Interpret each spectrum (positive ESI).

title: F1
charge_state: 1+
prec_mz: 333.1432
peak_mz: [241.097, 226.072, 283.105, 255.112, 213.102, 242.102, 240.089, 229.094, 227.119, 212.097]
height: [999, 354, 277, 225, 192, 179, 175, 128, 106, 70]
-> C17H21N2O5+; most likely C17H20N2O5 as [M+H]+. No structure assigned. Retention 3.7 min.
Annotated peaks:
- m/z 213.102 C13H13N2O+ loss of C4H8O4
- m/z 226.072 C10H12NO5+ loss of C7H9N
- m/z 227.119 C14H15N2O+ loss of C3H6O4
- m/z 241.097 C14H13N2O2+ loss of C3H8O3
- m/z 255.112 C15H15N2O2+ loss of C2H6O3
- m/z 283.105 C16H15N2O3+ loss of CH6O2

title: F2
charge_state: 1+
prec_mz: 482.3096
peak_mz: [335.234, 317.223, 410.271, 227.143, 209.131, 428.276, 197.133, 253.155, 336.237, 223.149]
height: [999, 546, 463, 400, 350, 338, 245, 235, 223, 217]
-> C26H44NO7+; most likely C26H43NO7 as [M+H]+. No structure assigned. Likely class: Steroids and steroid derivatives. Retention 3.7 min.
Annotated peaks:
- m/z 197.133 C15H17+
- m/z 209.131 C16H17+
- m/z 223.149 C17H19+
- m/z 227.143 C16H19O+
- m/z 317.223 C24H29+ loss of C2H15NO7
- m/z 335.234 C24H31O+ loss of C2H13NO6
- m/z 410.271 C26H36NO3+ loss of H8O4
Chance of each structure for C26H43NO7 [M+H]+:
- CC(CCC(=O)NCC(=O)O)C1CCC2C3C(O)CC4C(O)C(O)CCC4(C)C3CC(O)C12C 6%
- CC(CCC(=O)NCC(=O)O)C1CCC2C3C(O)C(O)C4CC(O)CCC4(C)C3CC(O)C12C (in silico) 5%
- CC(CCC(=O)NCC(=O)O)C1CCC2C3C(O)CC4CC(O)CC(O)C4(C)C3CC(O)C12C (in silico) 3%
- other 86%

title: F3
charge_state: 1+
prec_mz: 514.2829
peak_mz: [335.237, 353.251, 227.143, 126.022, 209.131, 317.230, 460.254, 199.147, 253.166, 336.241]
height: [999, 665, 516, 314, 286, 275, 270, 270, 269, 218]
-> The ion is C26H44NO7S+. Likely class: Steroids and steroid derivatives. Retention 4.0 min.
Annotated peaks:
- m/z 126.022 C2H8NO3S+
- m/z 199.147 C15H19+
- m/z 209.131 C16H17+
- m/z 227.143 C16H19O+
- m/z 253.166 C11H25O6+
- m/z 460.254 C26H38NO4S+ loss of 3 H2O

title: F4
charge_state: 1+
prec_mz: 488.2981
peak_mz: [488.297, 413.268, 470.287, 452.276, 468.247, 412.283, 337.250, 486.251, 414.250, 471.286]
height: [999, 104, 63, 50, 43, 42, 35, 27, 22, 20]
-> [M+Na]+ of C26H43NO6: glycocholic acid, CC(CCC(=O)NCC(=O)O)C1CCC2C3C(O)CC4CC(O)CCC4(C)C3CC(O)C12C, or an isomer much like it. Retention 4.1 min.
Annotated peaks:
- m/z 470.287 C26H41NNaO5+ loss of H2O
- m/z 488.297 C26H43NNaO6+ precursor
Chance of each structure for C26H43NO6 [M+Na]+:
- glycocholic acid, CC(CCC(=O)NCC(=O)O)C1CCC2C3C(O)CC4CC(O)CCC4(C)C3CC(O)C12C 48%
- CC(CCC(=O)NCC(=O)O)C1CCC2C3(O)CCC4CC(O)CCC4(C)C3CC(O)C12C 8%
- CC(CCC(=O)NCC(=O)O)C1CCC2C3CC(O)C4CC(O)CCC4(C)C3CC(O)C12C 3%
- other 41%

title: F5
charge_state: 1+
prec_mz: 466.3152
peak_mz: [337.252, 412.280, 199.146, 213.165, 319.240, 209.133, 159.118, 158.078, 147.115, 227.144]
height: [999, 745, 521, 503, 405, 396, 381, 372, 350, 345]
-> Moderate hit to glycocholic acid, CC(CCC(=O)NCC(=O)O)C1CCC2C3C(O)CC4CC(O)CCC4(C)C3CC(O)C12C; C26H43NO6 as [M+H]+. The formula is firmer than the structure. Alternative with the same formula: glycohyocholic acid (CC(CCC(=O)NCC(=O)O)C1CCC2C3C(O)C(O)C4CC(O)CCC4(C)C3CCC12C). Belongs to Lipids and lipid-like molecules > Steroids and steroid derivatives. Retention 4.2 min.
Annotated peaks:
- m/z 147.115 C11H15+
- m/z 159.118 C12H15+
- m/z 199.146 C15H19+
- m/z 209.133 C16H17+
- m/z 213.165 C16H21+
- m/z 227.144 C16H19O+
- m/z 319.240 C24H31+ loss of C2H13NO6
- m/z 337.252 C24H33O+ loss of C2H11NO5

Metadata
Source given for the study: animalia
Instrument: maXis
Preparation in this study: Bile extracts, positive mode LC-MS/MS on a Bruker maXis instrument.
Material: bile
Method: positive mode LC-MS/MS, maXis
Title: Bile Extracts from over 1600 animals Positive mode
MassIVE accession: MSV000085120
